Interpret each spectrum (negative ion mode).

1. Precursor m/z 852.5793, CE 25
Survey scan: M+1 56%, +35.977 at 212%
- mz 168.0435 abund 5 [C4H11NO4P-]
- mz 213.8830 abund 6
- mz 224.0695 abund 5 [C7H15NO5P-]
- mz 255.2338 abund 73 [C16H31O2-]
- mz 256.2363 abund 2
- mz 279.2352 abund 4
- mz 281.2494 abund 31 [C18H33O2-]
- mz 281.2817 abund 3
- mz 285.2603 abund 7 [C21H33-]
- mz 303.2341 abund 46 [C20H31O2-]
- mz 305.2498 abund 5 [C20H33O2-]
- mz 329.2499 abund 100 [C22H33O2-]
- mz 331.2678 abund 2
- mz 480.3125 abund 7 [C23H47NO7P-]
- mz 506.3324 abund 2
- mz 792.5570 abund 68 [C45H79NO8P- (C2H4O2 lost)]
-> Lipid: PC 38:5 (C46H82NO8P, [M+HCOO]-). Retention time: 9.4 min.

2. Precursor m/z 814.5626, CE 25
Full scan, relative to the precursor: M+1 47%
- mz 152.9034 abund 11
- mz 162.2074 abund 10
- mz 224.0695 abund 12 [C7H15NO5P-]
- mz 241.2171 abund 19 [C15H29O2-]
- mz 253.2185 abund 28 [C16H29O2-]
- mz 265.2180 abund 33 [C17H29O2-]
- mz 267.2331 abund 64 [C17H31O2-]
- mz 269.2509 abund 17
- mz 277.2179 abund 33 [C18H29O2-]
- mz 279.2336 abund 82 [C18H31O2-]
- mz 281.2505 abund 37 [C18H33O2-]
- mz 291.2340 abund 29 [C19H31O2-]
- mz 291.7661 abund 10
- mz 293.2504 abund 26 [C19H33O2-]
- mz 305.2510 abund 55
- mz 319.2681 abund 11
- mz 327.6851 abund 11
- mz 518.3348 abund 12
- mz 527.3769 abund 11 [C29H54NO5P-•]
- mz 754.5443 abund 100
-> Lipid: PC 35:3 (C43H80NO8P, [M+HCOO]-). Retention time: 9.4 min.

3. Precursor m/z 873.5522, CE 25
- mz 88.9749 abund 6
- mz 112.9854 abund 5
- mz 152.9956 abund 13 [C3H6O5P-]
- mz 223.0005 abund 7
- mz 241.0128 abund 32 [C6H10O8P-]
- mz 255.2308 abund 6
- mz 269.2498 abund 11 [C17H33O2-]
- mz 281.2486 abund 14 [C18H33O2-]
- mz 293.2473 abund 15
- mz 297.0395 abund 7 [C9H14O9P-]
- mz 305.2502 abund 11 [C20H33O2-]
- mz 355.0336 abund 5
- mz 417.2429 abund 7 [C21H38O6P-]
- mz 579.2977 abund 6 [C27H48O11P-]
- mz 594.1992 abund 5
- mz 610.4713 abund 6
- mz 781.6136 abund 7
- mz 873.5547 abund 100 [C46H82O13P- (precursor)]
-> phosphatidylinositol; PI 17:0_20:3; C46H83O13P; [M-H]-. Chain lengths come from the fragments; sn-positions and double-bond positions are open. Retention time: 9.4 min.

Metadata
Source: Homo sapiens
Instrument: ABI Sciex 6600 TripleTOF
Preparation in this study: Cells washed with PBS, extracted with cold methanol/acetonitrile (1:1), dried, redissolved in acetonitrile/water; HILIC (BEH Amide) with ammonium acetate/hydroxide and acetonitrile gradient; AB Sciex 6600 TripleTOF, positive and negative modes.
Material: Cultured cells
Strain: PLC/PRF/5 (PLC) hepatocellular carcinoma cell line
Genotype: wild type
Sample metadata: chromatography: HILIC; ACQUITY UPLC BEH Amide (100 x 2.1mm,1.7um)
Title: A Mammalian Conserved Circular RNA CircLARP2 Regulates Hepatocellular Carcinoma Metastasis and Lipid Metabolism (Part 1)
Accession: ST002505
